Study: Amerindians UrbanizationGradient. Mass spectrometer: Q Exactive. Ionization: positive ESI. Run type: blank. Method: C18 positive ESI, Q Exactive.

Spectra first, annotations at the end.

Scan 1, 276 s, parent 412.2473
[57.0704, 89][C4H9+] [62.0605, 206][C2H8NO+] [67.0546, 61][C5H7+] [71.0859, 86][C5H11+] [81.0701, 119][C6H9+] [93.0700, 69][C7H9+] [95.0856, 152][C7H11+] [107.0857, 60][C8H11+] [109.1013, 101][C8H13+] [121.1013, 58] [155.0104, 62][C3H8O5P+] [240.2322, 70][C15H30NO+] [271.2267, 999][C16H31O3+] [394.2024, 148]
Scan 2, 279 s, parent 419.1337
[81.0701, 114][C6H9+] [93.0700, 80][C7H9+] [95.0857, 125][C7H11+] [107.0856, 88][C8H11+] [109.1013, 89][C8H13+] [119.0856, 85][C9H11+] [133.1011, 86] [135.1168, 73] [145.1013, 75][C11H13+] [147.1171, 72] [361.0919, 97][C18H17O8+ loss of C3H6O] [389.0872, 607][C19H17O9+ loss of C2H6] [404.1107, 206][C20H20O9+•] [419.1341, 999][C21H23O9+ precursor]
Scan 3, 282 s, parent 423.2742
[81.0701, 999][C6H9+] [93.0700, 668][C7H9+] [95.0856, 749][C7H11+] [107.0856, 635][C8H11+] [109.1012, 538][C8H13+] [119.0856, 535][C9H11+] [121.1012, 477] [133.1012, 613] [135.1168, 503] [145.1012, 490][C11H13+] [159.1171, 436][C12H15+] [351.2322, 436][C24H31O2+ loss of H8O4] [369.2422, 710][C24H33O3+ loss of 3 H2O] [387.2528, 861][C24H35O4+ loss of 2 H2O]
Scan 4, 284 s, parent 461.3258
[67.0546, 514][C5H7+] [69.0703, 405][C5H9+] [81.0701, 999][C6H9+] [85.0649, 375] [93.0700, 471][C7H9+] [95.0856, 778][C7H11+] [99.0805, 404] [107.0856, 438][C8H11+] [109.1013, 425][C8H13+] [119.0856, 430][C9H11+] [121.1013, 381] [133.1013, 425] [161.1327, 398][C12H17+] [443.3173, 514][C28H43O4+ loss of H2O]
Scan 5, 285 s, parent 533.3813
[67.0547, 512][C5H7+] [69.0703, 448][C5H9+] [79.0544, 308][C6H7+] [81.0701, 999][C6H9+] [93.0700, 491][C7H9+] [95.0856, 747][C7H11+] [99.0806, 466][C6H11O+] [107.0857, 455][C8H11+] [109.1013, 428][C8H13+] [119.0856, 408][C9H11+] [121.1013, 505] [131.0855, 373][C10H11+] [133.1013, 387] [311.1465, 347]
Scan 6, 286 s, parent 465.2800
[69.0702, 233][C5H9+] [81.0701, 454][C6H9+] [93.0700, 353][C7H9+] [95.0856, 400][C7H11+] [105.0700, 223][C8H9+] [107.0856, 264][C8H11+] [119.0857, 269][C9H11+] [121.1012, 232] [131.0856, 233][C10H11+] [133.1012, 301] [135.1169, 243] [145.1013, 280][C11H13+] [151.0755, 276][C9H11O2+] [465.2822, 999][C24H42NaO7+ precursor]
Scan 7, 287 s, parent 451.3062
[67.0546, 349][C5H7+] [69.0703, 387][C5H9+] [81.0701, 999][C6H9+] [85.0649, 361][C5H9O+] [93.0700, 558][C7H9+] [95.0856, 815][C7H11+] [99.0806, 635][C6H11O+] [107.0856, 452][C8H11+] [109.1013, 525][C8H13+] [119.0856, 405][C9H11+] [121.1013, 414] [133.1013, 433] [135.1169, 517] [413.2666, 769]
Scan 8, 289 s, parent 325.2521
[95.0856, 86][C7H11+] [105.0700, 82][C8H9+] [107.0856, 82][C8H11+] [109.1013, 78][C8H13+] [145.1012, 274][C11H13+] [147.1169, 670] [159.1169, 83][C12H15+] [161.1326, 92][C12H17+] [165.1275, 71][C11H17O+] [199.1481, 90][C15H19+] [213.1639, 87][C16H21+] [215.1796, 83][C16H23+] [307.2415, 216][C23H31+ loss of H2O] [325.2525, 999][C23H33O+ precursor]
Scan 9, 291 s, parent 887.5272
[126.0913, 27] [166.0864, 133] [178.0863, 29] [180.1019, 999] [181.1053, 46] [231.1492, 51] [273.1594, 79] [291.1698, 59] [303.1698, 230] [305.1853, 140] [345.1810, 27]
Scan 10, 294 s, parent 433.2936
[69.0702, 420][C5H9+] [79.0545, 303][C6H7+] [81.0701, 686][C6H9+] [93.0700, 478][C7H9+] [95.0856, 508][C7H11+] [99.0805, 400][C6H11O+] [105.0700, 375][C8H9+] [107.0856, 407][C8H11+] [119.0856, 999][C9H11+] [133.1012, 668] [135.0805, 339][C9H11O+] [135.1169, 426] [147.1170, 331] [159.1170, 282][C12H15+]
Scan 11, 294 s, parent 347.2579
[81.0701, 613][C6H9+] [93.0700, 548][C7H9+] [95.0856, 753][C7H11+] [107.0856, 717][C8H11+] [109.1013, 551][C8H13+] [119.0856, 651][C9H11+] [121.1012, 999] [133.1012, 521] [147.1170, 600] [159.1170, 468][C12H15+] [161.1326, 918][C12H17+] [175.1481, 453][C13H19+] [187.1483, 712][C14H19+] [329.2472, 540][C22H33O2+ loss of H2O]
Scan 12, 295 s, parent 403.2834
[60.0449, 132][C2H6NO+] [81.0701, 172][C6H9+] [95.0857, 162][C7H11+] [106.0500, 542][C3H8NO3+] [109.1013, 140][C8H13+] [116.0343, 136][C4H6NO3+] [121.1012, 120] [145.0609, 999][C5H9N2O3+] [151.0755, 315][C9H11O2+] [223.2059, 246][C15H27O+] [252.2322, 125][C16H30NO+] [298.2371, 295][C17H32NO3+] [367.2631, 156] [385.2727, 256][C20H37N2O5+ loss of H2O]

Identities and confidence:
1 (412.2473): [M+H]+ of LPE 13:0, C18H38NO7P (rule-based lipid annotation). The spectrum gives chain length, not branching or attachment site.
2 (419.1337): Ion C21H23O9+, likely [M+H]+ of C21H22O9; structure open.
3 (423.2742): Composition C24H39O6+; not identified further.
4 (461.3258): Level 3: related to the [M+H-H2O]+ ion of a known compound, CCOC(=O)CCC(C)C1CCC2C3CCC4CC(O)CCC4(C)C3CC(O)C12C, with +C2H2O2 (+58.0055 Da). Ion formula C28H45O5+. The formula is firmer than the structure.
5 (533.3813): Composition C32H53O6+; not identified further.
6 (465.2800): Formula C24H42O7 ([M+Na]+), rings plus double bonds: 4. No structure assigned.
7 (451.3062): Composition C26H43O6+; not identified further.
8 (325.2521): Composition C23H33O+; not identified further.
9 (887.5272): No annotation.
10 (433.2936): Composition C26H41O5+; not identified further.
11 (347.2579): Composition C22H35O3+; not identified further.
12 (403.2834): Ion C20H39N2O6+, likely [M+H]+ of C20H38N2O6; structure open.
Ranked candidates for C20H38N2O6 [M+H]+: CC(C)CCCCCCCCCC(O)CC(=O)NCC(=O)NC(CO)C(=O)O (in silico) 0.12; CCCCCCCCCCCCC(O)CC(=O)NCC(=O)NC(CO)C(=O)O (in silico) 0.06; none of these 0.82
